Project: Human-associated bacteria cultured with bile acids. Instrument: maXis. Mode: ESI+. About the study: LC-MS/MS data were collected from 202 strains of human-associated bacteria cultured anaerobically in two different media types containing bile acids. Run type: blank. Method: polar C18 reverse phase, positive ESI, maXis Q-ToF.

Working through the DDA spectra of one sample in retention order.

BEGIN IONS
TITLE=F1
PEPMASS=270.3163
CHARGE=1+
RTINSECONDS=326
270.316 999 C18H40N+ (precursor)
186.222 292 C12H28N+ (loss of C6H12)
102.128 49 C6H16N+ (loss of C12H24)
187.225 39
184.206 23 C12H26N+ (loss of C6H14)
85.101 14 C6H13+ (loss of C12H27N)
END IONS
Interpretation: The ion is C18H40N+. (p = 1.00)

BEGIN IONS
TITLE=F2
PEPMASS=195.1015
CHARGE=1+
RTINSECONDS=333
95.049 999 C6H7O+ (loss of C5H8O2)
135.045 983 C8H7O2+ (loss of C3H8O)
107.048 585 C7H7O+ (loss of C4H8O2)
121.028 335 C7H5O2+ (loss of C4H10O)
149.059 188 C9H9O2+ (loss of C2H6O)
77.039 145 C6H5+ (loss of C5H10O3)
91.056 95
96.054 86
84.959 82
79.052 72
90.905 71
108.057 59
167.071 59 C9H11O3+ (loss of C2H4)
95.085 53 C7H11+ (loss of C4H4O3)
93.031 47
95.006 47
105.045 47
136.049 47
139.040 47
140.956 47
155.993 47
168.945 41
END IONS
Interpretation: Likely formula C11H14O3 ([M+H]+, ion C11H15O3+). (p = 0.97).
Ranked candidates for C11H14O3 [M+H]+: Ethyl 4-ethoxybenzoate, CCOC(=O)c1ccc(OCC)cc1, p=0.17 | 1-(4-ethoxyphenyl)-2-methoxyethanone, CCOc1ccc(C(=O)COC)cc1, p=0.03 | something else, p=0.80

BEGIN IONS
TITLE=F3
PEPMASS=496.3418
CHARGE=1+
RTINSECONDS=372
184.074 999
496.336 413 C24H51NO7P+ (precursor)
104.107 200 C5H14NO+
124.996 175
134.002 164
412.832 157
366.888 134
192.046 128
312.890 128
144.865 126
258.109 126 C8H21NO6P+
308.160 123 C13H27NO5P+ (loss of C11H24O2)
83.053 118
314.797 116
432.957 110
86.094 108
184.893 108
185.011 108
228.899 105
393.770 103
395.416 98
295.196 95
END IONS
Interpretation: Lipid: LPC 16:0 (C24H50NO7P, [M+H]+).

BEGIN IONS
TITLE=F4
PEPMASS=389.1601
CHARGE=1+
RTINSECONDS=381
247.046 999 C11H8FN4S+ (loss of C9H15F)
229.032 652
211.025 578 C10H7F2NS+•
323.077 543
91.054 478 C7H7+
287.057 460 C16H11F2NS+•
305.066 356 C14H11F2N4S+ (loss of C6H12)
306.073 332 C14H12F2N4S+•
324.080 266
248.045 264 C14H10F2S+•
289.051 168
249.054 97 C14H11F2S+ (loss of C6H12N4)
269.044 95
212.027 94
235.060 87
326.068 77
329.043 74
230.040 71
220.881 63
213.017 62 C13H6FS+ (loss of C7H17FN4)
271.046 62 C13H8FN4S+ (loss of C7H15F)
272.318 60
END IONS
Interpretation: Level 4: C20H22F2N4S | [M+H]+.

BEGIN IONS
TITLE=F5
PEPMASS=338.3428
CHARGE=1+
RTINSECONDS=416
83.085 999 C6H11+
95.086 631 C7H11+
125.097 564 C8H13O+
135.118 550 C10H15+
97.100 526 C7H13+
81.069 380
149.133 349 C11H17+ (loss of C11H27NO)
93.069 323 C7H9+
338.339 315 C22H44NO+ (precursor)
97.063 303
107.085 299 C8H11+
321.319 256
79.054 253 C6H7+
205.199 251
111.079 232
303.312 215
136.121 186
170.153 182
111.113 165
96.083 151
134.105 148
139.114 148
END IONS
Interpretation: The ion is C22H44NO+. (p = 0.95)
